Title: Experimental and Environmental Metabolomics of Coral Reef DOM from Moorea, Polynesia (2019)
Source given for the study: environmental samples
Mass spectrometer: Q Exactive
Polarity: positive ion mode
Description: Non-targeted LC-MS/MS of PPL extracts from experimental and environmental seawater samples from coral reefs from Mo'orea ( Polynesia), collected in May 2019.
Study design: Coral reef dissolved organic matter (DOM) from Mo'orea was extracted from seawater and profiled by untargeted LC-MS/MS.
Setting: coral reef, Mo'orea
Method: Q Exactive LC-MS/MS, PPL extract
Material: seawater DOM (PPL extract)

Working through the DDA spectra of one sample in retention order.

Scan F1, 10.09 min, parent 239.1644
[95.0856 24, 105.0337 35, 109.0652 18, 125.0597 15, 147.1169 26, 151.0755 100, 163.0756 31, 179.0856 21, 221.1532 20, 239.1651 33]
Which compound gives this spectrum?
Ion formula C14H23O3+; adduct and structure open. Estimated probability 1.00.
Assigned peaks: 95.0856 C7H11+; 105.0337 C7H5O+; 109.0652 C7H9O+; 125.0597 C7H9O2+; 147.1169 C11H15+ (C3H8O3 lost); 151.0755 C9H11O2+ (C5H12O lost); 221.1532 C14H21O2+ (H2O lost); 239.1651 C14H23O3+ (precursor)

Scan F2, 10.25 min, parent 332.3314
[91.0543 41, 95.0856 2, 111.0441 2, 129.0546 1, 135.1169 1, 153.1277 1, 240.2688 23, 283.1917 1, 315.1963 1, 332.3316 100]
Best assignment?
Benzyl-dimethyl-tetradecylammonium, CCCCCCCCCCCCCC[N+](C)(C)Cc1ccccc1 or a close isomer (C23H42N, [M]+). Likely class: Benzene and substituted derivatives. Estimated probability 0.93.
Structure candidates for C23H42N [M]+, most likely first: Benzyl-dimethyl-tetradecylammonium, CCCCCCCCCCCCCC[N+](C)(C)Cc1ccccc1 93%; other 7%
Assigned peaks: 91.0543 C7H7+; 95.0856 C7H11+; 240.2688 C16H34N+ (C7H8 lost); 332.3316 C23H42N+ (precursor)

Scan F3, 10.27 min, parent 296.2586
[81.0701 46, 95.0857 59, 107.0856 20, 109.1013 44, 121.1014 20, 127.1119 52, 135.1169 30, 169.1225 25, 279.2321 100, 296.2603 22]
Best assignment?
Ion formula C18H34NO2+; adduct and structure open. Likely class: Fatty Acyls. Estimated probability 1.00.
Assigned peaks: 81.0701 C6H9+; 95.0857 C7H11+; 107.0856 C8H11+; 109.1013 C8H13+; 121.1014 C9H13+; 127.1119 C8H15O+; 135.1169 C10H15+; 169.1225 C10H17O2+; 279.2321 C18H31O2+ (NH3 lost); 296.2603 C18H34NO2+ (precursor)

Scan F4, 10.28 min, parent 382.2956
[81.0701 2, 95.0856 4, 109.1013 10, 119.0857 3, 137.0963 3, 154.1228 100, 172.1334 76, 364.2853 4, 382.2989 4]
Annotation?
Ion formula C22H40NO4+; adduct and structure open. Estimated probability 0.99.
Assigned peaks: 95.0856 C7H11+; 109.1013 C8H13+; 154.1228 C9H16NO+; 172.1334 C9H18NO2+; 382.2989 C22H40NO4+ (precursor)

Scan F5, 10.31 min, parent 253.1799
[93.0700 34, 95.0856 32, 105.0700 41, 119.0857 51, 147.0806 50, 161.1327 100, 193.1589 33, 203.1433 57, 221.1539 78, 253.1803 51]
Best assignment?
Ion formula C15H25O3+; adduct and structure open. Estimated probability 1.00.
Assigned peaks: 93.0700 C7H9+; 95.0856 C7H11+; 105.0700 C8H9+; 119.0857 C9H11+; 161.1327 C12H17+ (C3H8O3 lost); 193.1589 C13H21O+ (C2H4O2 lost); 203.1433 C14H19O+ (CH6O2 lost); 221.1539 C14H21O2+ (CH4O lost); 253.1803 C15H25O3+ (precursor)

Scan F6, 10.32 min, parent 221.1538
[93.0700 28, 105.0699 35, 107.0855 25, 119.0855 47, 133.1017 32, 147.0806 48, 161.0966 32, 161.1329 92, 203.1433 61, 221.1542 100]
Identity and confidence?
Ion formula C14H21O2+; adduct and structure open. Estimated probability 0.99.
Assigned peaks: 93.0700 C7H9+; 105.0699 C8H9+; 107.0855 C8H11+; 119.0855 C9H11+; 133.1017 C10H13+ (C4H8O2 lost); 147.0806 C10H11O+ (C4H10O lost); 161.0966 C11H13O+ (C3H8O lost); 161.1329 C12H17+ (C2H4O2 lost); 203.1433 C14H19O+ (H2O lost); 221.1542 C14H21O2+ (precursor)

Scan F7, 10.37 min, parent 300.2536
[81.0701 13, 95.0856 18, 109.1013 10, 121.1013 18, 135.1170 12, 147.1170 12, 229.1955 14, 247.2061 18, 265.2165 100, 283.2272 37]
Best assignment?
Ion C17H34NO3+, likely [M+NH4]+ of C17H30O3; structure open. Estimated probability 0.99.
Assigned peaks: 81.0701 C6H9+; 95.0856 C7H11+; 109.1013 C8H13+; 121.1013 C9H13+; 135.1170 C10H15+; 147.1170 C11H15+; 229.1955 C17H25+ (H9NO3 lost); 247.2061 C17H27O+ (2 H2O + NH3 lost); 265.2165 C17H29O2+ (H2O + NH3 lost); 283.2272 C17H31O3+ (NH3 lost)

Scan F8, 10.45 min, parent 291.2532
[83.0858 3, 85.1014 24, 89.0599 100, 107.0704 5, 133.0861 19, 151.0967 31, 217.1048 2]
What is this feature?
Ion formula C16H35O4+; adduct and structure open. Likely class: Organooxygen compounds. Estimated probability 1.00.
Assigned peaks: 85.1014 C6H13+; 107.0704 C4H11O3+; 151.0967 C6H15O4+

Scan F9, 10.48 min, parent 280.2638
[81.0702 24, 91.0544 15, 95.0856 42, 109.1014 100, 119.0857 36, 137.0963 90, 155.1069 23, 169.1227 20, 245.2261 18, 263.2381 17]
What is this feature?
Ion formula C18H34NO+; adduct and structure open. Estimated probability 0.99.
Assigned peaks: 81.0702 C6H9+; 91.0544 C7H7+; 95.0856 C7H11+; 109.1014 C8H13+; 119.0857 C9H11+; 137.0963 C9H13O+; 245.2261 C18H29+ (H2O + NH3 lost); 263.2381 C18H31O+ (NH3 lost)

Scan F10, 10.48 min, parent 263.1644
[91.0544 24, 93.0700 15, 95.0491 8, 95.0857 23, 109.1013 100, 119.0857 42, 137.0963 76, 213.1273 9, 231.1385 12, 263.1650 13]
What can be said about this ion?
Ion formula C16H23O3+; adduct and structure open. Estimated probability 1.00.
Assigned peaks: 91.0544 C7H7+; 93.0700 C7H9+; 95.0491 C6H7O+; 95.0857 C7H11+; 109.1013 C8H13+; 119.0857 C9H11+; 137.0963 C9H13O+; 213.1273 C15H17O+ (CH6O2 lost); 231.1385 C15H19O2+ (CH4O lost); 263.1650 C16H23O3+ (precursor)

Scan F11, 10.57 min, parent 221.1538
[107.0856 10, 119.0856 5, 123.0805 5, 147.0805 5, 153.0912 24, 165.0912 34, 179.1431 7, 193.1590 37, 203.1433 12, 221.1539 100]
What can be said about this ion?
Ion formula C14H21O2+; adduct and structure open. Estimated probability 1.00.
Assigned peaks: 107.0856 C8H11+; 119.0856 C9H11+; 123.0805 C8H11O+ (C6H10O lost); 147.0805 C10H11O+ (C4H10O lost); 153.0912 C9H13O2+ (C5H8 lost); 165.0912 C10H13O2+ (C4H8 lost); 179.1431 C12H19O+ (C2H2O lost); 193.1590 C13H21O+ (CO lost); 203.1433 C14H19O+ (H2O lost); 221.1539 C14H21O2+ (precursor)

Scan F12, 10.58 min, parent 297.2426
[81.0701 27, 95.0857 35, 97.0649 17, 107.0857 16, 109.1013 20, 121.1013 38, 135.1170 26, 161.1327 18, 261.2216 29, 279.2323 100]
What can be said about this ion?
Ion formula C18H33O3+; adduct and structure open. Estimated probability 1.00.
Assigned peaks: 81.0701 C6H9+; 95.0857 C7H11+; 97.0649 C6H9O+; 107.0857 C8H11+; 109.1013 C8H13+; 121.1013 C9H13+; 135.1170 C10H15+; 161.1327 C12H17+; 261.2216 C18H29O+ (2 H2O lost); 279.2323 C18H31O2+ (H2O lost)

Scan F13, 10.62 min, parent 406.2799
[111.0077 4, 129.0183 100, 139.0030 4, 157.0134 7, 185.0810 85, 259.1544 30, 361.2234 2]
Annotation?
Ion C20H40NO7+, likely [M+NH4]+ of C20H36O7; structure open. Estimated probability 0.99.
Structure candidates for C20H36O7 [M+NH4]+, most likely first: CCCCCCOC(=O)C(O)(CC(=O)OCCCC)CC(=O)OCCCC 28%; CCCCCCOC(=O)CC(O)(CC(=O)OCCCC)C(=O)OCCCC (in silico) 15%; tributyl 2-ethoxypropane-1,2,3-tricarboxylate, CCCCOC(=O)CC(CC(=O)OCCCC)(OCC)C(=O)OCCCC 4%; other 53%
Assigned peaks: 129.0183 C5H5O4+; 157.0134 C6H5O5+; 185.0810 C9H13O4+; 259.1544 C13H23O5+

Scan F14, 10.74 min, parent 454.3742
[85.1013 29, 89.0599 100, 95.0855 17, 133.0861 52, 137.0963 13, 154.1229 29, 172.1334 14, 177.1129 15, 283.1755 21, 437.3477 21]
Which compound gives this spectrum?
Ion formula C23H52NO7+; adduct and structure open. Likely class: Organooxygen compounds. Estimated probability 0.99.
Assigned peaks: 85.1013 C6H13+; 89.0599 C4H9O2+; 95.0855 C7H11+; 133.0861 C6H13O3+; 137.0963 C9H13O+; 154.1229 C9H16NO+; 172.1334 C9H18NO2+; 177.1129 C8H17O4+; 283.1755 C12H27O7+; 437.3477 C23H49O7+ (NH3 lost)

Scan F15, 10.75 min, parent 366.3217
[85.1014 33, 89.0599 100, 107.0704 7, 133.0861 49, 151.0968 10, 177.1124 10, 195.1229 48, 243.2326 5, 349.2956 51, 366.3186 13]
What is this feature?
Ion C19H44NO5+, likely [M+NH4]+ of C19H40O5; structure open. Likely class: Organooxygen compounds. Estimated probability 0.98.
Structure candidates for C19H40O5 [M+NH4]+, most likely first: 2-[2-[2-(2-undecoxyethoxy)ethoxy]ethoxy]ethanol, CCCCCCCCCCCOCCOCCOCCOCCO 49%; other 51%
Assigned peaks: 85.1014 C6H13+; 107.0704 C4H11O3+; 151.0968 C6H15O4+; 195.1229 C8H19O5+; 349.2956 C19H41O5+ (NH3 lost); 366.3186 C19H44NO5+ (precursor)

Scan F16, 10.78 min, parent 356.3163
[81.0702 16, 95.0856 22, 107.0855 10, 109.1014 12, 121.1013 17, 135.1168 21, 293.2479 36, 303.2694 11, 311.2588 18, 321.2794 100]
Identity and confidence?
Ion C21H42NO3+, likely [M+NH4]+ of C21H38O3; structure open. Estimated probability 0.76.
Assigned peaks: 81.0702 C6H9+; 95.0856 C7H11+; 107.0855 C8H11+; 109.1014 C8H13+; 121.1013 C9H13+; 135.1168 C10H15+; 293.2479 C19H33O2+ (C2H9NO lost); 303.2694 C21H35O+ (2 H2O + NH3 lost); 311.2588 C19H35O3+ (C2H7N lost); 321.2794 C21H37O2+ (H2O + NH3 lost)

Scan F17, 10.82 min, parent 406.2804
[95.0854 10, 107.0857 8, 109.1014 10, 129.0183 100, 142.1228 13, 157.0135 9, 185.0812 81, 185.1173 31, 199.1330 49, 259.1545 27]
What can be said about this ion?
Ion C20H40NO7+, likely [M+NH4]+ of C20H36O7; structure open. Estimated probability 0.90.
Assigned peaks: 95.0854 C7H11+; 107.0857 C8H11+; 109.1014 C8H13+; 129.0183 C5H5O4+; 157.0135 C6H5O5+; 185.0812 C9H13O4+; 185.1173 C10H17O3+; 199.1330 C11H19O3+; 259.1545 C13H23O5+

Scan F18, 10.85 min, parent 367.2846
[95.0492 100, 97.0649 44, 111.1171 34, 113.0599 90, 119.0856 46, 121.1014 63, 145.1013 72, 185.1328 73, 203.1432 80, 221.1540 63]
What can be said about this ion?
Ion formula C22H39O4+; adduct and structure open. Estimated probability 0.95.
Assigned peaks: 95.0492 C6H7O+; 97.0649 C6H9O+; 111.1171 C8H15+; 113.0599 C6H9O2+; 119.0856 C9H11+; 121.1014 C9H13+; 145.1013 C11H13+; 185.1328 C14H17+; 221.1540 C14H21O2+

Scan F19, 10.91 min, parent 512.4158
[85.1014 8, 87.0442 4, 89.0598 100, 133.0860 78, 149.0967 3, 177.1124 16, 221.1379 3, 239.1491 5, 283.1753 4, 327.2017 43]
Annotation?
Ion C26H58NO8+, likely [M+NH4]+ of C26H54O8; structure open. Likely class: Organooxygen compounds. Estimated probability 0.95.
Structure candidates for C26H54O8 [M+NH4]+, most likely first: Dodecylheptaglycol, CCCCCCCCCCCCOCCOCCOCCOCCOCCOCCOCCO 30%; CCCCCCCCCCC(C)OCCOCCOCCOCCOCCOCCOCCO (in silico) 5%; other 65%
Assigned peaks: 85.1014 C6H13+; 87.0442 C4H7O2+; 89.0598 C4H9O2+; 133.0860 C6H13O3+; 177.1124 C8H17O4+; 239.1491 C10H23O6+; 283.1753 C12H27O7+; 327.2017 C14H31O8+

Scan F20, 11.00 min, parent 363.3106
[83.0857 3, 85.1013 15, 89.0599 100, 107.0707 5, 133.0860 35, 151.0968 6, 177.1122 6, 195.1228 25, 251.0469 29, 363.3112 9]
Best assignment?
Ion formula C20H43O5+; adduct and structure open. Estimated probability 0.99.
Assigned peaks: 85.1013 C6H13+; 107.0707 C4H11O3+; 151.0968 C6H15O4+; 195.1228 C8H19O5+; 363.3112 C20H43O5+ (precursor)
